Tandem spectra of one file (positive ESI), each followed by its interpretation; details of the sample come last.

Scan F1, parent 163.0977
1) 163.098; 100% precursor
2) 148.087; 14%
3) 146.071; 8% C8H8N3+
4) 140.082; 9%
5) 136.087; 32% C7H10N3+
6) 124.087; 17% C6H10N3+
7) 123.092; 9% C7H11N2+
8) 123.079; 31% C6H9N3+•
9) 123.067; 11% C5H7N4+
10) 122.071; 76% C6H8N3+
11) 121.076; 12% C7H9N2+
12) 121.064; 7%
13) 120.056; 10% C6H6N3+
14) 110.071; 8% C5H8N3+
15) 109.076; 7% C6H9N2+
16) 107.061; 11% C6H7N2+
17) 105.034; 7%
18) 97.076; 13% C5H9N2+
19) 95.061; 17% C5H7N2+
20) 83.061; 17% C4H7N2+
21) 82.053; 19%
22) 81.045; 31% C4H5N2+
Annotation: Composition C8H11N4+; not identified further. RT 8.9 min.

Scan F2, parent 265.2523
1) 265.252; 63% precursor
2) 247.246; 26%
3) 225.130; 9%
4) 151.149; 6% C11H19+
5) 149.135; 14%
6) 137.134; 11%
7) 135.117; 21% C10H15+
8) 123.117; 24% C9H15+
9) 121.101; 19% C9H13+
10) 111.118; 17%
11) 111.093; 9%
12) 111.081; 6% C7H11O+
13) 109.102; 63% C8H13+
14) 107.087; 14% C8H11+
15) 98.985; 46%
16) 97.102; 50% C7H13+
17) 95.086; 100% C7H11+
18) 93.071; 14%
19) 85.102; 33% C6H13+
20) 85.077; 6%
21) 83.086; 41% C6H11+
22) 81.070; 66% C6H9+
Annotation: Composition C18H33O+; not identified further. RT 8.9 min.

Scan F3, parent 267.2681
1) 226.256; 6%
2) 195.124; 5%
3) 137.134; 5% C10H17+
4) 123.117; 18% C9H15+
5) 111.117; 13% C8H15+
6) 109.101; 46% C8H13+
7) 103.077; 6%
8) 98.985; 35%
9) 97.102; 40% C7H13+
10) 96.090; 8%
11) 95.086; 100% C7H11+
12) 93.071; 5% C7H9+
13) 87.045; 8%
14) 86.106; 5%
15) 85.102; 56% C6H13+
16) 85.066; 6% C5H9O+
17) 83.086; 37% C6H11+
18) 81.070; 62% C6H9+
Annotation: Composition C18H35O+; not identified further. RT 9.0 min.
Ranked candidates for C18H36O2 [M+H-H2O]+: stearic acid, CCCCCCCCCCCCCCCCCC(=O)O: 10%; none of these: 90%

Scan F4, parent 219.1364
1) 219.137; 83% precursor
2) 203.132; 33%
3) 202.112; 31%
4) 179.132; 31%
5) 179.092; 59%
6) 178.108; 93% C8H12N5+
7) 177.116; 83%
8) 175.098; 28% C9H11N4+
9) 162.105; 37%
10) 161.082; 53% C8H9N4+
11) 151.098; 41% C7H11N4+
12) 138.103; 55% C7H12N3+
13) 137.082; 97% C6H9N4+
14) 136.087; 100% C7H10N3+
15) 134.071; 35% C7H8N3+
16) 122.071; 35% C6H8N3+
17) 112.087; 85% C5H10N3+
18) 111.092; 56% C6H11N2+
19) 110.072; 99% C5H8N3+
20) 109.078; 55%
21) 97.076; 36% C5H9N2+
22) 95.061; 45% C5H7N2+
Annotation: Composition C10H15N6+; not identified further. RT 9.2 min.

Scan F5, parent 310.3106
1) 310.310; 100% precursor
2) 275.277; 2%
3) 270.284; 1%
4) 239.152; 3%
5) 184.891; 3%
6) 163.150; 2%
7) 149.134; 2% C11H17+
8) 135.118; 5%
9) 125.134; 2% C9H17+
10) 123.118; 3% C9H15+
11) 111.118; 7% C8H15+
12) 109.101; 10% C8H13+
13) 107.087; 2% C8H11+
14) 98.986; 1%
15) 97.102; 14% C7H13+
16) 95.086; 10% C7H11+
17) 93.071; 3% C7H9+
18) 89.061; 2%
19) 85.103; 8% C6H13+
20) 85.066; 2% C5H9O+
21) 83.087; 14% C6H11+
22) 81.070; 10% C6H9+
Annotation: Composition C20H40NO+; not identified further. RT 8.9 min.

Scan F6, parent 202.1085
1) 202.108; 45% precursor
2) 179.093; 15%
3) 175.098; 14% C9H11N4+
4) 163.100; 10%
5) 162.105; 5%
6) 162.091; 15% C8H10N4+•
7) 162.079; 7% C7H8N5+
8) 161.082; 100% C8H9N4+
9) 160.089; 7%
10) 137.082; 5% C6H9N4+
11) 136.087; 9% C7H10N3+
12) 135.068; 14%
13) 134.071; 14% C7H8N3+
14) 122.072; 10% C6H8N3+
15) 121.064; 5%
16) 120.056; 18% C6H6N3+
17) 119.062; 5%
18) 110.072; 5% C5H8N3+
19) 107.061; 4% C6H7N2+
20) 95.062; 9% C5H7N2+
21) 93.045; 7% C5H5N2+
22) 81.045; 5% C4H5N2+
Annotation: Composition C10H12N5+; not identified further. RT 9.0 min.

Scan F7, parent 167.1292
1) 167.129; 28% precursor
2) 150.102; 22% C8H12N3+
3) 126.103; 11% C6H12N3+
4) 126.086; 6%
5) 126.066; 6%
6) 125.107; 6% C7H13N2+
7) 125.082; 100% C5H9N4+
8) 124.087; 16% C6H10N3+
9) 123.092; 5% C7H11N2+
10) 122.071; 9% C6H8N3+
11) 112.087; 5% C5H10N3+
12) 111.092; 28% C6H11N2+
13) 110.072; 8% C5H8N3+
14) 109.076; 23% C6H9N2+
15) 98.072; 7% C4H8N3+
16) 97.076; 9% C5H9N2+
17) 85.077; 10% C4H9N2+
18) 84.081; 7% C5H10N+
19) 83.061; 7% C4H7N2+
20) 82.066; 5% C5H8N+
21) 81.045; 4% C4H5N2+
Annotation: Ion C8H15N4+, likely [M+H]+ of C8H14N4; structure open. RT 9.1 min.

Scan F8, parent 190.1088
1) 190.109; 56% precursor
2) 175.100; 11%
3) 173.082; 23% C9H9N4+
4) 163.098; 14% C8H11N4+
5) 151.100; 22%
6) 150.105; 17%
7) 150.091; 23% C7H10N4+•
8) 149.082; 100% C7H9N4+
9) 149.024; 27%
10) 148.089; 41%
11) 133.066; 9%
12) 124.089; 17%
13) 122.071; 23% C6H8N3+
14) 112.088; 10% C5H10N3+
15) 111.081; 18%
16) 110.072; 23% C5H8N3+
17) 109.076; 17% C6H9N2+
18) 108.057; 20%
19) 107.061; 18% C6H7N2+
20) 95.062; 9% C5H7N2+
21) 83.062; 10%
22) 80.050; 17% C5H6N+
Annotation: Composition C9H12N5+; not identified further. RT 8.7 min.

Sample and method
Organism or sample type: Homo sapiens
Instrument: Q Exactive
Preparation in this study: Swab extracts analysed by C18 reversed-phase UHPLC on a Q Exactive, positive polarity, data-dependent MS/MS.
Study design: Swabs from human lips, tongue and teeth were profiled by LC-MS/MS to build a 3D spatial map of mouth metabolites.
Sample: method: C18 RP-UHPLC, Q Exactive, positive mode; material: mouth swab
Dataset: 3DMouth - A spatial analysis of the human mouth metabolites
Tags: Human, Swab, Mouth, Teeth
Repository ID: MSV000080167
